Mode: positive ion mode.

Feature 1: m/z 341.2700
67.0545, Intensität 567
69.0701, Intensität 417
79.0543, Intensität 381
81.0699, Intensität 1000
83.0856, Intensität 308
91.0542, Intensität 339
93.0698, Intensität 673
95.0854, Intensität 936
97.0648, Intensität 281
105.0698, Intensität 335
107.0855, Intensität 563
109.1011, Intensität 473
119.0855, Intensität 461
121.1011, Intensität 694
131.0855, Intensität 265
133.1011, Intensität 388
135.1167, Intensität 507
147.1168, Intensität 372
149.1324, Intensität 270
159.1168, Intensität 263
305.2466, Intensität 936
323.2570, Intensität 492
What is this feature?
Assigned ions: 305.2466 C20H33O2+, 95.0854 C7H11+, 93.0698 C7H9+, 81.0699 C6H9+. The ion is C20H37O4+. Elutes at 259 s.

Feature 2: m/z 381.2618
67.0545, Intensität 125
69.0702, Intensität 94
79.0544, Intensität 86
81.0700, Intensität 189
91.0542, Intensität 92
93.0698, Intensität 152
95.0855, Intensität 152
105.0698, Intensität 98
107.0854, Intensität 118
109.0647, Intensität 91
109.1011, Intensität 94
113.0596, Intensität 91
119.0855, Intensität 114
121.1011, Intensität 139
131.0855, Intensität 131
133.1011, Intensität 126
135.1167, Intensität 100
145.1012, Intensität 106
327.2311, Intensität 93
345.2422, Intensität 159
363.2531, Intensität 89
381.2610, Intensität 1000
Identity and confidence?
Fragment formulas: 345.2422 C22H33O3+, 95.0855 C7H11+, 81.0700 C6H9+. The ion is C22H37O5+. Elutes at 243 s.

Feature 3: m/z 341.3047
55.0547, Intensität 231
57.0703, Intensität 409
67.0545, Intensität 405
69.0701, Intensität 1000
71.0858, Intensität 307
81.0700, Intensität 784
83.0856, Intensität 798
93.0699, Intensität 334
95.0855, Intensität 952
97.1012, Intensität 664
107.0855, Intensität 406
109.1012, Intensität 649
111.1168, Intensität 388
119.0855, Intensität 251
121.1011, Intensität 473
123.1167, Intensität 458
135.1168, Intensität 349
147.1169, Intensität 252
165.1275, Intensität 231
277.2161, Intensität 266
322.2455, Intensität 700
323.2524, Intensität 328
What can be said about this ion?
Level 3: related to FA 18:1, with +C3H6O (+58.0419 Da). Likely C21H40O3, observed as [M+H]+. Treat the relationship as a lead only. Elutes at 270 s.

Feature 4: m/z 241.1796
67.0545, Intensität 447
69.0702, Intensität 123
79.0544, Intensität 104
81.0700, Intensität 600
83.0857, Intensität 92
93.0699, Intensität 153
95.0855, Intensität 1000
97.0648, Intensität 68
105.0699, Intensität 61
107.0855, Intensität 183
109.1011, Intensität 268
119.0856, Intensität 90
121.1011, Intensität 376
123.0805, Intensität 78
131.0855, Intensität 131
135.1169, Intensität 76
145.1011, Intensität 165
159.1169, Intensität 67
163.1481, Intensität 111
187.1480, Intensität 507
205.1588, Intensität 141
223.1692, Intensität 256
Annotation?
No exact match. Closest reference: FA 18:2;O3 ([M+H-H2O]+ 311.2217), shifted by -70.0419 (-C4H6O). That gives C14H25O3+. The link is tentative. Elutes at 251 s.

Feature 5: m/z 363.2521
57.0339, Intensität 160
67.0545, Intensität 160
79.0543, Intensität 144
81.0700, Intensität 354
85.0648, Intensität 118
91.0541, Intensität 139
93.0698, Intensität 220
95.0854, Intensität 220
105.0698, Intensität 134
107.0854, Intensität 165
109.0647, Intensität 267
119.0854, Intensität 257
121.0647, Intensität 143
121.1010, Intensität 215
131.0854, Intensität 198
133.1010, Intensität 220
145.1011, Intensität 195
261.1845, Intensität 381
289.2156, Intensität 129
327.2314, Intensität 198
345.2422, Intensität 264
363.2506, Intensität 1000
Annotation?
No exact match. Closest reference: FA 18:4;O ([M+H-H2O]+ 275.2006), shifted by +88.0524 (+C4H8O2). That gives C22H35O4+. The scaffold is a hypothesis. Elutes at 255 s.

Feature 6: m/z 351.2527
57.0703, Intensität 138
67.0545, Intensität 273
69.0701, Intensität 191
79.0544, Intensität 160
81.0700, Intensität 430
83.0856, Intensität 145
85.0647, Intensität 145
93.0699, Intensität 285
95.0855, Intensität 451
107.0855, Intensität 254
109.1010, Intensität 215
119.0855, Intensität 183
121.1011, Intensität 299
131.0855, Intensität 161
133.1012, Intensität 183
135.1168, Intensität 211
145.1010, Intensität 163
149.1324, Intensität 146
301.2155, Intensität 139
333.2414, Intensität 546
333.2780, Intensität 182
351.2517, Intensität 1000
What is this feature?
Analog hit: FA 18:2;O3 | [M+H-2H2O]+ | delta +58.0419 | +C3H6O. Ion formula C21H35O4+. Treat the relationship as a lead only. Elutes at 255 s.

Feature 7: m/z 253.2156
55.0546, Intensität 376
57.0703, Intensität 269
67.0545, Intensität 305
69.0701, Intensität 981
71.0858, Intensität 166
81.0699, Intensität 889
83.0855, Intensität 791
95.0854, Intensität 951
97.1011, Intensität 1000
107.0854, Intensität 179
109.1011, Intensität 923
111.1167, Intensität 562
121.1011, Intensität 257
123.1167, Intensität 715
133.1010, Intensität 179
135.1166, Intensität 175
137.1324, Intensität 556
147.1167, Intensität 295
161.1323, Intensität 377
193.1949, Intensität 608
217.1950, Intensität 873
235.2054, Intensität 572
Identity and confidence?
Main product ions: 109.1011 C8H13+, 97.1011 C7H13+, 95.0854 C7H11+, 69.0701 C5H9+. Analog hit: FA 18:2 | [M+H]+ | delta -28.0313 | -C2H4. Ion C16H29O2+, neutral C16H28O2. Probably C2H4 fewer (chain two carbons shorter); the site is not known. The link is tentative. Elutes at 275 s.

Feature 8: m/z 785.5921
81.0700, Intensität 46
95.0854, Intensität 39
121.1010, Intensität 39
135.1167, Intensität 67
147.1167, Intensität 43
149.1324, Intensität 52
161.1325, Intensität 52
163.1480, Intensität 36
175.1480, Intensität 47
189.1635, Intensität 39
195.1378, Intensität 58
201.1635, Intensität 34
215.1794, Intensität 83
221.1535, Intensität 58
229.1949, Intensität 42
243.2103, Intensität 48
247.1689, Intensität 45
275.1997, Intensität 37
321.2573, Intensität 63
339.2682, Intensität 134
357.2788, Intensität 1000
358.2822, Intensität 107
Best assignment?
Assigned ions: 357.2788 C24H37O2+, 339.2682 C24H35O+, 321.2573 C24H33+, 215.1794 C16H23+, 195.1378 C12H19O2+, 135.1167 C10H15+. The ion is C48H81O8+. Elutes at 240 s.
Structure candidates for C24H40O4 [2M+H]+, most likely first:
  Deoxycholic acid, CC(CCC(=O)O)C1CCC2C3CCC4CC(O)CCC4(C)C3CC(O)C12C (30%)
  ChenoDeoxyCholic acid, CC(CCC(=O)O)C1CCC2C3C(O)CC4CC(O)CCC4(C)C3CCC12C (13%)
  Hyodeoxycholic acid, CC(CCC(=O)O)C1CCC2C3CC(O)C4CC(O)CCC4(C)C3CCC12C (5%)
  CC(CCC(=O)O)C1CCC2C3CCC4CC(O)CCC4(C)C3C(O)CC12C (4%)
  1beta,3alpha-Dihydroxy-5beta-cholan-24-oic Acid, CC(CCC(=O)O)C1CCC2C3CCC4CC(O)CC(O)C4(C)C3CCC12C (3%)
  something else (45%)

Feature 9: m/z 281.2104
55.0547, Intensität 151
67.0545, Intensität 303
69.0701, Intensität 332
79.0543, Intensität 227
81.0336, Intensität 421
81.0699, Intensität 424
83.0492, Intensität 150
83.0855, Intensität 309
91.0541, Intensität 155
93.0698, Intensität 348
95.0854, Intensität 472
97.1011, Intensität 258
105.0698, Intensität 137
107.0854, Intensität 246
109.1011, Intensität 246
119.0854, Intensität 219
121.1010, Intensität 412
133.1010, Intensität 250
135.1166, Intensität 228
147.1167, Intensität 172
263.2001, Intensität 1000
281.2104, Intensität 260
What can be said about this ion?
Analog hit: FA 18:2;O3 | [M+H-2H2O]+ | delta -12.0000 | -C. That gives C17H29O3+. Treat the relationship as a lead only. Elutes at 272 s.

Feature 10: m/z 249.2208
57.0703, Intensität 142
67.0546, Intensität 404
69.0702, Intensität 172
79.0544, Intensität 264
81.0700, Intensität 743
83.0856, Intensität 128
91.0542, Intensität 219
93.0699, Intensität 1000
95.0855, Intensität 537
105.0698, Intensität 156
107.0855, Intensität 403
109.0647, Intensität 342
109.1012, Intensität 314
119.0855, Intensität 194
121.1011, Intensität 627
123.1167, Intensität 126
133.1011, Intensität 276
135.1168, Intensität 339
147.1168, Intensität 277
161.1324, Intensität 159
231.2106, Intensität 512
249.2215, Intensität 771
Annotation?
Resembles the [M+H]+ spectrum of FA 18:4 (m/z 277.2162); the precursor differs by -CO. That gives C17H28O ([M+H]+). The scaffold is a hypothesis. Elutes at 268 s.

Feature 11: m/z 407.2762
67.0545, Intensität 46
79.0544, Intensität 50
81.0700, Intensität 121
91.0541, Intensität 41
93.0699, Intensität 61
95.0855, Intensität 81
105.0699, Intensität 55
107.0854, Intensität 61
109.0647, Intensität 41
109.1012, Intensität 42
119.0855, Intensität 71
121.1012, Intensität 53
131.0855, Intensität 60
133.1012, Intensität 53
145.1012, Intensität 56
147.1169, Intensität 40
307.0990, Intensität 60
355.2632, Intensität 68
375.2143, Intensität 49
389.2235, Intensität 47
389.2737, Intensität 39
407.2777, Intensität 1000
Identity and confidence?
Tentative composition C24H39O5+. Elutes at 246 s.

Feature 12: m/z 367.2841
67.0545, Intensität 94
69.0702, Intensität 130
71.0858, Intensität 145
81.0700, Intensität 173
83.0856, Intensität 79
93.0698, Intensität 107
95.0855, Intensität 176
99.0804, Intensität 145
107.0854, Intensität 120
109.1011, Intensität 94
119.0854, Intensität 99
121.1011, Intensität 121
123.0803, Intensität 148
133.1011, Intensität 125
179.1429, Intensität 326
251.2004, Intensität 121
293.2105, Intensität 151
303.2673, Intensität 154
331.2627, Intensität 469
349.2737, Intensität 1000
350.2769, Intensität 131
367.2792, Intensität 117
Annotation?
Assigned ions: 349.2737 C22H37O3+, 331.2627 C22H35O2+, 179.1429 C12H19O+, 95.0855 C7H11+. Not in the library, but it fragments like FA 18:2;O offset by +70.0419 = +C4H6O. Likely C22H38O4, observed as [M+H]+. The link is tentative. Elutes at 263 s.

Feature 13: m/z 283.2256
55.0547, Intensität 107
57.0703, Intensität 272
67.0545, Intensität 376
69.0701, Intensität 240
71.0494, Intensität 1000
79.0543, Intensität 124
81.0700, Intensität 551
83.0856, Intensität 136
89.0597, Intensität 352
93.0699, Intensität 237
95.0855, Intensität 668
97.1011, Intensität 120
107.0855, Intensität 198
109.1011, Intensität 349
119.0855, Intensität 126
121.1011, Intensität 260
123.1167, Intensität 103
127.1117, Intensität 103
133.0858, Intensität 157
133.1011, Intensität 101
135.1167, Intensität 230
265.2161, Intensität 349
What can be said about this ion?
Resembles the [M+H]+ spectrum of FA 18:2 (m/z 281.2475); the precursor differs by +O -CH2. That gives C17H30O3 ([M+H]+). Treat the relationship as a lead only. Elutes at 243 s.

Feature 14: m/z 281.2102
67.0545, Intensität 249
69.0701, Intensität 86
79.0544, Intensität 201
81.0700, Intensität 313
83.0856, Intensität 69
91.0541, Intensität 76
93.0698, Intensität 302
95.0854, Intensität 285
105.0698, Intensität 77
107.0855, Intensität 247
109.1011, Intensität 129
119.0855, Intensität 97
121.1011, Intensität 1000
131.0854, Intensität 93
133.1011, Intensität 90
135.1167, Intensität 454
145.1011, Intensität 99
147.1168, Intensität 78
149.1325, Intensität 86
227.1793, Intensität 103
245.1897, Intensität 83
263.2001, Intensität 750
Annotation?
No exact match. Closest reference: FA 18:2;O3 ([M+H-2H2O]+ 293.2111), shifted by -12.0000 (-C). That gives C17H29O3+. Treat the relationship as a lead only. Elutes at 249 s.

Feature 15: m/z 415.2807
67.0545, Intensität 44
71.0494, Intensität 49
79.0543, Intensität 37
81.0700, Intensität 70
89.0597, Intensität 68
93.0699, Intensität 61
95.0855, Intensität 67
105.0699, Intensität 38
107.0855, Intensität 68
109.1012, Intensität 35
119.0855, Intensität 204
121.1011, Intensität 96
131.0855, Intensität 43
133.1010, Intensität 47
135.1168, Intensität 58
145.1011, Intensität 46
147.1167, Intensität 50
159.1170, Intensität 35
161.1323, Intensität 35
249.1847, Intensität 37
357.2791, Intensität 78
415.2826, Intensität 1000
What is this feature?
Tentative composition C24H40NaO4+. Elutes at 240 s.

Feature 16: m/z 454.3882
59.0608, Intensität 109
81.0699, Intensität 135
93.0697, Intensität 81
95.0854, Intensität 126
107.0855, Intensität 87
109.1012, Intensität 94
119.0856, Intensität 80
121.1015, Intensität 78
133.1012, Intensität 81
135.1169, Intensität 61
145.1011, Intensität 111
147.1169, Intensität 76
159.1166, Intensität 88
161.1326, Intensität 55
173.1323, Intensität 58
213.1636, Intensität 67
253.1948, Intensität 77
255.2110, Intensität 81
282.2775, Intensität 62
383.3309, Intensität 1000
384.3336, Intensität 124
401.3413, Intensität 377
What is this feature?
5beta-cholestane-3alpha,7alpha,12alpha,26-tetrol, CC(CO)CCCC(C)C1CCC2C3C(O)CC4CC(O)CCC4(C)C3CC(O)C12C or a close isomer (C27H48O4, [M+NH4]+). Elutes at 252 s.
Structure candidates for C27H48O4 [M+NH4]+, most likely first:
  5beta-cholestane-3alpha,7alpha,12alpha,26-tetrol, CC(CO)CCCC(C)C1CCC2C3C(O)CC4CC(O)CCC4(C)C3CC(O)C12C (41%)
  5beta-Cholestane-3alpha,7alpha,12alpha,23-tetrol, CC(C)CC(O)CC(C)C1CCC2C3C(O)CC4CC(O)CCC4(C)C3CC(O)C12C (5%)
  Cholestane-3,7,12,25-tetrol, CC(CCCC(C)(C)O)C1CCC2C3C(O)CC4CC(O)CCC4(C)C3CC(O)C12C (4%)
  5alpha-Cholestane-3alpha,7alpha,16alpha,26-tetrol, CC(CO)CCCC(C)C1C(O)CC2C3C(O)CC4CC(O)CCC4(C)C3CCC21C (4%)
  5beta-cholestane-3alpha,7alpha,12alpha,24-tetrol, CC(C)C(O)CCC(C)C1CCC2C3C(O)CC4CC(O)CCC4(C)C3CC(O)C12C (3%)
  something else (43%)

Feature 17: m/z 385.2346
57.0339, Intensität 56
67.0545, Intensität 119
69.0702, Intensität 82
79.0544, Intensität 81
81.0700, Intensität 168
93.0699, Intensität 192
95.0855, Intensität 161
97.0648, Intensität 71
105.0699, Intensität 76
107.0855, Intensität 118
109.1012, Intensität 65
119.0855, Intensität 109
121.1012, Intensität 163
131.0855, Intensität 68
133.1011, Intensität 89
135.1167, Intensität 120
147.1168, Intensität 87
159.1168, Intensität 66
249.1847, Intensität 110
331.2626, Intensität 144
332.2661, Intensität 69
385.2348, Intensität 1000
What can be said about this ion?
The ion is C22H34NaO4+. This ion alone may not settle the call. Elutes at 269 s.

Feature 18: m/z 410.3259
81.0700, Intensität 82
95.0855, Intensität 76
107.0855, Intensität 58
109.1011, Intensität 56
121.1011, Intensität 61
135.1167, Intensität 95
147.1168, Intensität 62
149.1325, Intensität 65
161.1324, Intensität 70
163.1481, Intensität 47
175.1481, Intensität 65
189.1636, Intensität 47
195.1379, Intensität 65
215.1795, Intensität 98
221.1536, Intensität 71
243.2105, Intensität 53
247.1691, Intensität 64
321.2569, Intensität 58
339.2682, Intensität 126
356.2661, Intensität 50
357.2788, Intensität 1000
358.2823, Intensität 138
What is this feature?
Fragment formulas: 357.2788 C24H37O2+, 339.2682 C24H35O+. Neutral formula C24H40O4 ([M+NH4]+); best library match Deoxycholic acid, SMILES CC(CCC(=O)O)C1CCC2C3CCC4CC(O)CCC4(C)C3CC(O)C12C. Alternative with the same formula: ChenoDeoxyCholic acid (CC(CCC(=O)O)C1CCC2C3C(O)CC4CC(O)CCC4(C)C3CCC12C). Elutes at 240 s.

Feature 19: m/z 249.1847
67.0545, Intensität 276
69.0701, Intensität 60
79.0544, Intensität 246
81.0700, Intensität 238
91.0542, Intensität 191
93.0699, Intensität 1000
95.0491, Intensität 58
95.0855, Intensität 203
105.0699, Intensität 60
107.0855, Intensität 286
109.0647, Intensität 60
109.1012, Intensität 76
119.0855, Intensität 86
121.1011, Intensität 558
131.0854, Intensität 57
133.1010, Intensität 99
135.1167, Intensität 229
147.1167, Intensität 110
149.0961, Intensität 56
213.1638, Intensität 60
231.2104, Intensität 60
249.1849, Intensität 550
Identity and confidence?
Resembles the [M+H-H2O]+ spectrum of FA 18:3;O (m/z 277.2162); the precursor differs by -C2H4. That gives C16H25O2+. The formula is firmer than the structure. Elutes at 271 s.

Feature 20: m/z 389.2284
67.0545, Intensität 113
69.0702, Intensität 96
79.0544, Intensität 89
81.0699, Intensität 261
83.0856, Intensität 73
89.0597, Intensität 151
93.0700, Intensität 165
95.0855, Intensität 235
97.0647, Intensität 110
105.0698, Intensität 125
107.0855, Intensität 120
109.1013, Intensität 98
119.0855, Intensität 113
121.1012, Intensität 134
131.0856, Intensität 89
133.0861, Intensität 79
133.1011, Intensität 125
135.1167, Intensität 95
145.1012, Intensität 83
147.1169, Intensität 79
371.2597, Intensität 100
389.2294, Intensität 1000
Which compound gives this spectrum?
Formula only (level 4): C21H34O5, [M+Na]+. Elutes at 240 s.

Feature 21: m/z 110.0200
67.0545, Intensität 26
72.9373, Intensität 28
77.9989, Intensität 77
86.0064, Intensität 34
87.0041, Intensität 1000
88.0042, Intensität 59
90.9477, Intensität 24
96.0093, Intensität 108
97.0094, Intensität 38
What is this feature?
No confident match or formula. Elutes at 256 s.

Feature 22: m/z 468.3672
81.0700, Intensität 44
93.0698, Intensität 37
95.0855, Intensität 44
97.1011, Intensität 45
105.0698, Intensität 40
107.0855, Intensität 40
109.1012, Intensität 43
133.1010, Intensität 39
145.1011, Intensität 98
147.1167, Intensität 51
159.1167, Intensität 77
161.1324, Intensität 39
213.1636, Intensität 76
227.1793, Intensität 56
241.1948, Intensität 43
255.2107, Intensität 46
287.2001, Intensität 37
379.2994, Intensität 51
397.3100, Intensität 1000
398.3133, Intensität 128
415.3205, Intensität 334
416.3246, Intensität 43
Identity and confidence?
Fragments: 415.3205 C27H43O3+, 397.3100 C27H41O2+, 159.1167 C12H15+, 145.1011 C11H13+. Putatively trihydroxycholestanoic acid (C27H46O5, [M+NH4]+): CC(CCCC(C)C1CCC2C3C(O)CC4CC(O)CCC4(C)C3CC(O)C12C)C(=O)O. Elutes at 243 s.

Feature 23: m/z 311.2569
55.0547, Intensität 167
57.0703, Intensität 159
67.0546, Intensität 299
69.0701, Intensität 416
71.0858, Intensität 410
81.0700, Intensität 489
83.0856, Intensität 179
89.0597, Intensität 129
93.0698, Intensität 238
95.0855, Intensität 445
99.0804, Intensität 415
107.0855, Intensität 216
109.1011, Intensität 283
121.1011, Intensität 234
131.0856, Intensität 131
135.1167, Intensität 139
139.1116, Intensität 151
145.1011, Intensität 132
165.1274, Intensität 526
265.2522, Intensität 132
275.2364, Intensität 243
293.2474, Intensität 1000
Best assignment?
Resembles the [M+H-H2O]+ spectrum of 8-hydroxy-8-(3-octyloxiran-2-yl)octanoic acid (CCCCCCCCC1OC1C(O)CCCCCCC(=O)O, m/z 297.2424); the precursor differs by +CH2. That gives C19H35O3+. The scaffold is a hypothesis. Elutes at 264 s.

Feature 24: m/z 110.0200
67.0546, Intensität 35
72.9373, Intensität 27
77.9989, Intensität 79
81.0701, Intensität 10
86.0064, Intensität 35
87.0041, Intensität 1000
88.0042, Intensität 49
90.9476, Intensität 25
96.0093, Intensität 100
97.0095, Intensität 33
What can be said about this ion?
Unassigned. Elutes at 246 s.

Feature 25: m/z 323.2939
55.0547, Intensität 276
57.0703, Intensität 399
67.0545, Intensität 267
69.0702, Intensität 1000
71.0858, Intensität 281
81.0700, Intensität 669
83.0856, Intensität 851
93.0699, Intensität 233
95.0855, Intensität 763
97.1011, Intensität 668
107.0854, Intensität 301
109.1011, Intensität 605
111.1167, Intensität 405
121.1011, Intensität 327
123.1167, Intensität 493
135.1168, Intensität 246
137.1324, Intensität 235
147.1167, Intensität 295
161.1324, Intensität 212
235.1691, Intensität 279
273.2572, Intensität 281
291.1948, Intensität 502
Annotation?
Fragment formulas: 95.0855 C7H11+, 83.0856 C6H11+, 69.0702 C5H9+. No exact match. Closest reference: FA 18:1;O methyl ester ([M+H-H2O]+ 295.2632), shifted by +28.0313 (+C2H4). That gives C21H39O2+. Most simply C2H4 more (chain two carbons longer, or two methyls), position undetermined. The formula is firmer than the structure. Elutes at 270 s.

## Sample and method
Source given for the study: environmental samples
Instrument: Q Exactive
Preparation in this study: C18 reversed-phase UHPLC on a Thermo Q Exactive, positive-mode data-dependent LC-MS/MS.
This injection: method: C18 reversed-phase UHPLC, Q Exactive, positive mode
Project: EMP 500 Metabolomics
Tags: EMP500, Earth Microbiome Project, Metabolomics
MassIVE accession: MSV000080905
